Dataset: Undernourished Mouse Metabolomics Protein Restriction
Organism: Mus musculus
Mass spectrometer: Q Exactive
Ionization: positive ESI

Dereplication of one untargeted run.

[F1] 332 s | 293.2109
# strong [over 25%]
293.2105 [precursor],275.2000 [C18H27O2+ loss of H2O],151.1116 [C10H15O+],95.0854 [C7H11+],95.0490 [C6H7O+],81.0698 [C6H9+],67.0543 [C5H7+]
# weak [up to 25%]
109.1011 [C8H13+],107.0854 [C8H11+],105.0698 [C8H9+],99.0804 [C6H11O+],93.0698 [C7H9+],91.0541 [C7H7+],81.0335 [C5H5O+],79.0541 [C6H7+],71.0855 [C5H11+],69.0699 [C5H9+],55.0545 [C4H7+]
Interpretation: Ion formula C18H29O3+; adduct and structure open. Estimated probability 1.00.

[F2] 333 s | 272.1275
# strong [over 25%]
272.1275 [precursor]
# weak [up to 25%]
257.1039 [C15H15NO3+•],254.1171 [C16H16NO2+ loss of H2O],236.1070 [C16H14NO+ loss of 2 H2O],226.1222 [C15H16NO+ loss of CH2O2],213.1138 [C14H15NO+•],212.1067 [C14H14NO+ loss of C2H4O2],211.0985 [C14H13NO+•],199.0986 [C13H13NO+•],198.0916 [C13H12NO+ loss of C3H6O2],197.0833 [C13H11NO+•],196.1117 [C14H14N+ loss of C2H4O3],195.0797 [C14H11O+ loss of C2H7NO2],194.0958 [C14H12N+ loss of C2H6O3],179.0940 [C10H13NO2+•],134.0963 [C9H12N+],120.0807 [C8H10N+],107.0490 [C7H7O+]
Interpretation: Ion formula C16H18NO3+; adduct and structure open. Estimated probability 0.99.

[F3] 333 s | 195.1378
# strong [over 25%]
195.1375 [precursor],135.1167 [C10H15+ loss of C2H4O2],107.0855 [C8H11+ loss of C4H8O2],95.0855 [C7H11+],93.0698 [C7H9+],91.0541 [C7H7+],81.0698 [C6H9+],79.0541 [C6H7+],67.0542 [C5H7+]
# weak [up to 25%]
159.1169 [C12H15+ loss of 2 H2O],149.1323 [C11H17+ loss of CH2O2],133.1010 [C10H13+ loss of C2H6O2],131.0854 [C10H11+ loss of C2H8O2],121.1010 [C9H13+ loss of C3H6O2],97.0646 [C6H9O+ loss of C6H10O],83.0854 [C6H11+],69.0698 [C5H9+],55.0544 [C4H7+]
Interpretation: Ion formula C12H19O2+; adduct and structure open. Estimated probability 1.00.

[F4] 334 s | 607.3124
# strong [over 25%]
291.1696 [C16H23N2O3+],180.1017 [C10H14NO2+],166.0861 [C9H12NO2+],148.0755 [C9H10NO+]
# weak [up to 25%]
607.3101 [precursor],482.2285,305.1487 [C16H21N2O4+],303.1696 [C17H23N2O3+],301.1538 [C17H21N2O3+],287.1374,273.1593 [C16H21N2O2+],245.1279 [C14H17N2O2+],164.0704,138.0913 [C8H12NO+],124.0756 [C7H10NO+],120.0809,106.0650 [C7H8N+],79.0542
Interpretation: Ion formula C33H43N4O7+; adduct and structure open. Estimated probability 0.97.

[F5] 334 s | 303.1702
# strong [over 25%]
303.1696 [precursor],243.1487 [C15H19N2O+ loss of C2H4O2]
# weak [up to 25%]
285.1597 [C17H21N2O2+ loss of H2O],244.1539,230.1404,229.1331 [C14H17N2O+ loss of C3H6O2],228.1249,226.1225 [C15H16NO+ loss of C2H7NO2],215.1533 [C14H19N2+ loss of C3H4O3],215.1176 [C13H15N2O+ loss of C4H8O2],214.1086,213.1011 [C13H13N2O+ loss of C4H10O2],198.1272 [C14H16N+],180.1017 [C10H14NO2+],166.0861 [C9H12NO2+],148.0755 [C9H10NO+],124.0756 [C7H10NO+],120.0806 [C8H10N+]
Interpretation: Ion formula C17H23N2O3+; adduct and structure open. Estimated probability 0.96.

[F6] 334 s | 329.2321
# strong [over 25%]
293.2101 [C18H29O3+ loss of 2 H2O],275.2000 [C18H27O2+ loss of 3 H2O],133.1011 [C10H13+],121.1010 [C9H13+],119.0855 [C9H11+],109.1011 [C8H13+],107.0853 [C8H11+],105.0697 [C8H9+],99.0804 [C6H11O+],95.0854 [C7H11+],93.0698 [C7H9+],91.0540 [C7H7+],83.0854 [C6H11+],81.0698 [C6H9+],79.0541 [C6H7+],69.0699 [C5H9+],67.0542 [C5H7+],55.0544 [C4H7+]
Interpretation: Ion formula C18H33O5+; adduct and structure open. Estimated probability 1.00.

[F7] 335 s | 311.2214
# strong [over 25%]
293.2105 [C18H29O3+ loss of H2O],275.1999 [C18H27O2+ loss of 2 H2O],133.1011 [C10H13+],125.0960 [C8H13O+],119.0853 [C9H11+],109.1011 [C8H13+],107.0854 [C8H11+],105.0697 [C8H9+],95.0854 [C7H11+],93.0698 [C7H9+],91.0541 [C7H7+],83.0854 [C6H11+],81.0697 [C6H9+],79.0541 [C6H7+],71.0855 [C5H11+],69.0698 [C5H9+],67.0542 [C5H7+],55.0544 [C4H7+]
Interpretation: Ion formula C18H31O4+; adduct and structure open. Estimated probability 1.00.

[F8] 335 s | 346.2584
# strong [over 25%]
293.2099 [C18H29O3+ loss of 2 H2O + NH3],275.1998 [C18H27O2+ loss of H9NO3],133.1010 [C10H13+],121.1009 [C9H13+],119.0855 [C9H11+],109.1010 [C8H13+],107.0855 [C8H11+],105.0698 [C8H9+],99.0802 [C6H11O+],95.0854 [C7H11+],93.0698 [C7H9+],91.0541 [C7H7+],81.0698 [C6H9+],79.0541 [C6H7+],71.0855 [C5H11+],69.0698 [C5H9+],67.0542 [C5H7+],55.0544 [C4H7+]
Interpretation: Likely formula C18H32O5 ([M+NH4]+, ion C18H36NO5+). Estimated probability 0.98.

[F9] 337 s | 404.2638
# strong [over 25%]
351.2158 [C20H31O5+ loss of 2 H2O + NH3],333.2053 [C20H29O4+ loss of H9NO3]
# weak [up to 25%]
369.2262 [C20H33O6+ loss of H2O + NH3],315.1948 [C20H27O3+ loss of H11NO4],305.2105 [C19H29O3+ loss of CH9NO4],287.2000 [C19H27O2+],133.1010 [C10H13+],121.1012 [C9H13+],109.1011 [C8H13+],107.0854,95.0854 [C7H11+],93.0698 [C7H9+],91.0542 [C7H7+],81.0697 [C6H9+],79.0541 [C6H7+],69.0700 [C5H9+],67.0542 [C5H7+],55.0544 [C4H7+]
Interpretation: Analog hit: alprostadil | CCCCCC(O)C=CC1C(O)CC(=O)C1CCCCCCC(=O)O | [M+NH4]+ | delta +31.9898 | +O2. So [M+NH4]+ of C20H34O7. The formula is firmer than the structure.

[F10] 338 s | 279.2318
# strong [over 25%]
279.2314 [precursor],149.0232,109.1011 [C8H13+],95.0854 [C7H11+],81.0698 [C6H9+],67.0542 [C5H7+]
# weak [up to 25%]
219.0569,201.0463,137.1324 [C10H17+],135.1167 [C10H15+],123.1167 [C9H15+],113.0961 [C7H13O+],107.0854 [C8H11+],93.0698 [C7H9+],85.1011 [C6H13+],79.0541 [C6H7+],69.0699 [C5H9+],55.0544 [C4H7+]
Interpretation: Ion formula C18H31O2+; adduct and structure open. Estimated probability 1.00.

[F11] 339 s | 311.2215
# strong [over 25%]
293.2100 [C18H29O3+ loss of H2O],275.2000 [C18H27O2+ loss of 2 H2O],133.1011 [C10H13+],125.0960 [C8H13O+],119.0855 [C9H11+],109.1011 [C8H13+],107.0854 [C8H11+],105.0697 [C8H9+],99.0804 [C6H11O+],95.0854 [C7H11+],93.0698 [C7H9+],91.0541 [C7H7+],83.0854 [C6H11+],81.0698 [C6H9+],79.0541 [C6H7+],69.0699 [C5H9+],67.0542 [C5H7+],55.0544 [C4H7+]
Interpretation: Ion formula C18H31O4+; adduct and structure open. Estimated probability 1.00.

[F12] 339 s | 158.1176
# strong [over 25%]
112.1120 [C7H14N+ loss of CH2O2],102.0549 [C4H8NO2+ loss of C4H8],86.0963 [C5H12N+ loss of C3H4O2],56.0497 [C3H6N+]
# weak [up to 25%]
158.1174 [precursor],130.1224 [C7H16NO+ loss of CO],83.0854,70.0651 [C4H8N+ loss of C4H8O2],69.0698 [C5H9+ loss of C3H7NO2]
Interpretation: Likely formula C8H15NO2 ([M+H]+, ion C8H16NO2+). Estimated probability 0.87.
Possible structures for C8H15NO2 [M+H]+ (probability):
- 2-(ethenylamino)-4-methylpentanoic acid, C=CNC(CC(C)C)C(=O)O: 0.13
- 2-methyl-4-(2-methylpropyl)-1,3-oxazolidin-5-one, CC(C)CC1NC(C)OC1=O: 0.04
- other: 0.83

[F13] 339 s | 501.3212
# strong [over 25%]
501.3198 [precursor],483.3095 [C30H43O5+ loss of H2O],465.2971,447.2893 [C30H39O3+ loss of 3 H2O],149.0959 [C10H13O+],133.1009 [C10H13+],131.0854 [C10H11+],121.1011 [C9H13+],119.0854 [C9H11+],109.1011 [C8H13+],107.0853 [C8H11+],105.0699 [C8H9+],95.0854 [C7H11+],93.0697 [C7H9+],91.0541 [C7H7+],81.0698 [C6H9+],69.0698 [C5H9+],67.0542 [C5H7+]
Interpretation: Ion formula C30H45O6+; adduct and structure open. Estimated probability 1.00.

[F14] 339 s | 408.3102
# strong [over 25%]
372.2883 [C24H38NO2+ loss of 2 H2O],355.2613,354.2783 [C24H36NO+ loss of 3 H2O],337.2521 [C24H33O+ loss of H9NO3],193.1222 [C12H17O2+],95.0854 [C7H11+],81.0698 [C6H9+]
# weak [up to 25%]
319.2416 [C24H31+ loss of H11NO4],209.1322 [C16H17+],159.1167 [C12H15+],157.1010 [C12H13+],145.1010 [C11H13+],133.1012 [C10H13+],107.0854 [C8H11+],105.0697 [C8H9+],100.0756 [C5H10NO+],93.0697 [C7H9+],67.0542 [C5H7+]
Interpretation: Ion formula C24H42NO4+; adduct and structure open. Likely class: Steroids and steroid derivatives. Estimated probability 0.99.

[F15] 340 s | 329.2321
# strong [over 25%]
293.2105 [C18H29O3+ loss of 2 H2O],275.1999 [C18H27O2+ loss of 3 H2O],133.1009 [C10H13+],125.0961 [C8H13O+],121.1013 [C9H13+],121.0284 [C7H5O2+],119.0853 [C9H11+],109.1009 [C8H13+],107.0854 [C8H11+],105.0697 [C8H9+],95.0854 [C7H11+],93.0698 [C7H9+],91.0542 [C7H7+],81.0698 [C6H9+],79.0541 [C6H7+],69.0699 [C5H9+],67.0542 [C5H7+],55.0545 [C4H7+]
Interpretation: Ion formula C18H33O5+; adduct and structure open. Likely class: Fatty Acyls. Estimated probability 1.00.

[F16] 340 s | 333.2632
# strong [over 25%]
279.2315 [C18H31O2+ loss of 3 H2O],123.1167 [C9H15+],95.0855 [C7H11+],81.0698 [C6H9+],67.0543 [C5H7+]
# weak [up to 25%]
297.2423 [C18H33O3+ loss of 2 H2O],261.2212 [C18H29O+ loss of H8O4],149.1325 [C11H17+],141.1275,121.1012 [C9H13+],113.0961,109.1012 [C8H13+],107.0855 [C8H11+],93.0698 [C7H9+],85.1012,79.0541 [C6H7+],69.0699 [C5H9+],55.0544 [C4H7+]
Interpretation: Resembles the [M+H]+ spectrum of 13,14-dihydro Prostaglandin F1-alpha (CCCCCC(O)CCC1C(O)CC(O)C1CCCCCCC(=O)O, m/z 359.2792); the precursor differs by -C2H2. Ion C18H37O5+, neutral C18H36O5. Suggests C2H2 fewer. The link is tentative.

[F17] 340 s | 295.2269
# strong [over 25%]
295.2267 [precursor],277.2158 [C18H29O2+ loss of H2O],189.1117,151.1116 [C10H15O+],121.1011 [C9H13+],107.0854 [C8H11+],99.0804 [C6H11O+],97.1012 [C7H13+],95.0855 [C7H11+],93.0698 [C7H9+],91.0541 [C7H7+],83.0855 [C6H11+],81.0698 [C6H9+],79.0542 [C6H7+],71.0855 [C5H11+],69.0699 [C5H9+],67.0543 [C5H7+],55.0545 [C4H7+]
Interpretation: Ion formula C18H31O3+; adduct and structure open. Estimated probability 1.00.

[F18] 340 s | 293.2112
# strong [over 25%]
293.2107 [precursor],275.2001 [C18H27O2+ loss of H2O],151.1117 [C10H15O+],95.0854 [C7H11+],95.0491 [C6H7O+],93.0699 [C7H9+],81.0699 [C6H9+],79.0542 [C6H7+],67.0543 [C5H7+],55.0545 [C4H7+]
# weak [up to 25%]
163.1117 [C11H15O+],119.0855 [C9H11+],109.1011 [C8H13+],107.0855 [C8H11+],105.0698 [C8H9+],91.0541 [C7H7+],81.0335 [C5H5O+],69.0699 [C5H9+]
Interpretation: Ion formula C18H29O3+; adduct and structure open. Estimated probability 1.00.

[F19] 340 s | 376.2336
# strong [over 25%]
323.2217,305.2106,277.2156,187.0967 [C9H15O4+],151.0755 [C9H11O2+],137.0960 [C9H13O+],125.0961 [C8H13O+],123.0804 [C8H11O+],109.1012 [C8H13+],107.0856 [C8H11+],99.0804 [C6H11O+],95.0855 [C7H11+],93.0698 [C7H9+],81.0698 [C6H9+],81.0335 [C5H5O+],79.0541 [C6H7+],67.0543 [C5H7+],55.0545 [C4H7+]
Interpretation: Ion formula C18H34NO7+; adduct and structure open. Estimated probability 0.94.

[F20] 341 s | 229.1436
# strong [over 25%]
229.1428 [precursor],165.1273 [C11H17O+ loss of CH2O2 + H2O],147.1166 [C11H15+ loss of CH6O4],123.1166 [C9H15+],119.0854 [C9H11+],91.0540 [C7H7+],81.0698 [C6H9+],67.0542 [C5H7+]
# weak [up to 25%]
215.1275,175.1116 [C12H15O+ loss of 3 H2O],157.1013 [C12H13+ loss of H8O4],133.1011 [C10H13+ loss of C2H8O4],121.1012 [C9H13+],107.0853 [C8H11+],105.0698 [C8H9+],97.0648 [C6H9O+],79.0541 [C6H7+],69.0698 [C5H9+]
Interpretation: C12H20O4, seen as [M+H]+: FA 12:2;O2. Only the carbons, unsaturation and extra oxygens of the chain are known.

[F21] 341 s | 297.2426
# strong [over 25%]
279.2314 [C18H31O2+ loss of H2O],113.0960 [C7H13O+],109.1010 [C8H13+],95.0854 [C7H11+],93.0698 [C7H9+],85.1010 [C6H13+],81.0698 [C6H9+],69.0698 [C5H9+],67.0542 [C5H7+]
# weak [up to 25%]
261.2206 [C18H29O+ loss of 2 H2O],149.1325 [C11H17+],133.1011 [C10H13+],123.1167 [C9H15+],121.1010 [C9H13+],107.0854 [C8H11+],79.0541 [C6H7+],57.0700 [C4H9+],55.0544 [C4H7+]
Interpretation: Ion formula C18H33O3+; adduct and structure open. Estimated probability 1.00.

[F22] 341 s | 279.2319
# strong [over 25%]
279.2312 [precursor],149.0232,109.1011 [C8H13+],95.0854 [C7H11+],81.0698 [C6H9+],67.0542 [C5H7+]
# weak [up to 25%]
261.2212 [C18H29O+ loss of H2O],219.0567,201.0460,137.1323 [C10H17+],123.1168 [C9H15+],121.1012 [C9H13+],113.0960 [C7H13O+],107.0854 [C8H11+],93.0697 [C7H9+],79.0541 [C6H7+],69.0698 [C5H9+],55.0544 [C4H7+]
Interpretation: Ion formula C18H31O2+; adduct and structure open. Estimated probability 1.00.

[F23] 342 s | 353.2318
# strong [over 25%]
335.2211 [C20H31O4+ loss of H2O],317.2099 [C20H29O3+ loss of 2 H2O],299.2002 [C20H27O2+ loss of 3 H2O],201.1266,185.0957,131.0851 [C10H11+],129.0699 [C10H9+],117.0696 [C9H9+],105.0699 [C8H9+],99.0803 [C6H11O+],95.0854 [C7H11+],93.0696 [C7H9+],91.0541 [C7H7+],81.0698 [C6H9+],79.0541 [C6H7+],71.0854,67.0542 [C5H7+],55.0544 [C4H7+]
Interpretation: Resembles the [M+H-H2O]+ spectrum of alprostadil (CCCCCC(O)C=CC1C(O)CC(=O)C1CCCCCCC(=O)O, m/z 337.2373); the precursor differs by +O. That gives C20H33O5+. The link is tentative.

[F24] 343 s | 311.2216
# strong [over 25%]
293.2104 [C18H29O3+ loss of H2O],275.1997 [C18H27O2+ loss of 2 H2O],133.1011 [C10H13+],125.0960 [C8H13O+],109.1011 [C8H13+],107.0853 [C8H11+],105.0697 [C8H9+],99.0805 [C6H11O+],95.0854 [C7H11+],93.0697 [C7H9+],91.0541 [C7H7+],83.0853 [C6H11+],81.0698 [C6H9+],79.0541 [C6H7+],71.0854 [C5H11+],69.0699 [C5H9+],67.0542 [C5H7+],55.0544 [C4H7+]
Interpretation: Ion formula C18H31O4+; adduct and structure open. Estimated probability 1.00.

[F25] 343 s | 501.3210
# strong [over 25%]
501.3191 [precursor],483.3099 [C30H43O5+ loss of H2O],465.2989 [C30H41O4+ loss of 2 H2O],447.2863,145.1008 [C11H13+],133.1012 [C10H13+],121.1010 [C9H13+],119.0854 [C9H11+],109.1012 [C8H13+],107.0854 [C8H11+],105.0699 [C8H9+],95.0854 [C7H11+],93.0698 [C7H9+],91.0542 [C7H7+],81.0698 [C6H9+],79.0541 [C6H7+],67.0542 [C5H7+],55.0544 [C4H7+]
Interpretation: Ion formula C30H45O6+; adduct and structure open. Estimated probability 0.99.

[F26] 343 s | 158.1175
# strong [over 25%]
112.1119 [C7H14N+ loss of CH2O2],102.0548 [C4H8NO2+ loss of C4H8],86.0963 [C5H12N+ loss of C3H4O2],56.0497 [C3H6N+]
# weak [up to 25%]
158.1173 [precursor],130.1223 [C7H16NO+ loss of CO],70.0651 [C4H8N+ loss of C4H8O2],69.0699 [C5H9+ loss of C3H7NO2],55.0544
Interpretation: Likely formula C8H15NO2 ([M+H]+, ion C8H16NO2+). Estimated probability 0.87.
Possible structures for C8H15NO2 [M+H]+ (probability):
- 2-(ethenylamino)-4-methylpentanoic acid, C=CNC(CC(C)C)C(=O)O: 0.13
- 2-methyl-4-(2-methylpropyl)-1,3-oxazolidin-5-one, CC(C)CC1NC(C)OC1=O: 0.04
- other: 0.83

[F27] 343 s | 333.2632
# strong [over 25%]
279.2312 [C18H31O2+ loss of 3 H2O],95.0854 [C7H11+],81.0697 [C6H9+],67.0542 [C5H7+]
# weak [up to 25%]
297.2421 [C18H33O3+ loss of 2 H2O],261.2207 [C18H29O+ loss of H8O4],137.1322 [C10H17+],123.1167 [C9H15+],121.1010 [C9H13+],113.0959 [C7H13O+],109.1010 [C8H13+],107.0854 [C8H11+],93.0697 [C7H9+],85.1010 [C6H13+],83.0854 [C6H11+],79.0541 [C6H7+],69.0698 [C5H9+],55.0544 [C4H7+]
Interpretation: Likely formula C18H36O5 ([M+H]+, ion C18H37O5+). Likely class: Fatty Acyls. Estimated probability 0.99.
Possible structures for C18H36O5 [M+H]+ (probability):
- CCCCCC(O)C(O)CC(O)CCCCCCCCC(=O)O (in silico): 0.05
- 9,10,13-trihydroxystearic acid, CCCCCC(O)CCC(O)C(O)CCCCCCCC(=O)O: 0.04
- 9,12,13-trihydroxyoctadecanoic acid, CCCCCC(O)C(O)CCC(O)CCCCCCCC(=O)O (in silico): 0.03
- other: 0.88

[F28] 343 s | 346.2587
# strong [over 25%]
293.2100 [C18H29O3+ loss of 2 H2O + NH3],275.1999 [C18H27O2+ loss of H9NO3],133.1011 [C10H13+],121.1008 [C9H13+],119.0856 [C9H11+],109.1009 [C8H13+],107.0854 [C8H11+],105.0697 [C8H9+],95.0854 [C7H11+],93.0697 [C7H9+],91.0540 [C7H7+],83.0854 [C6H11+],81.0698 [C6H9+],79.0541 [C6H7+],71.0855 [C5H11+],69.0699 [C5H9+],67.0542 [C5H7+],55.0544 [C4H7+]
Interpretation: Likely formula C18H32O5 ([M+NH4]+, ion C18H36NO5+). Estimated probability 0.97.

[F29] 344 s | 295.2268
# strong [over 25%]
295.2262 [precursor],277.2157 [C18H29O2+ loss of H2O],151.1116 [C10H15O+],121.1011 [C9H13+],109.1010 [C8H13+],107.0854 [C8H11+],99.0804 [C6H11O+],97.1010 [C7H13+],95.0854 [C7H11+],93.0698 [C7H9+],91.0541 [C7H7+],83.0855 [C6H11+],81.0698 [C6H9+],79.0541 [C6H7+],71.0855 [C5H11+],69.0699 [C5H9+],67.0542 [C5H7+],55.0544 [C4H7+]
Interpretation: Ion formula C18H31O3+; adduct and structure open. Estimated probability 1.00.
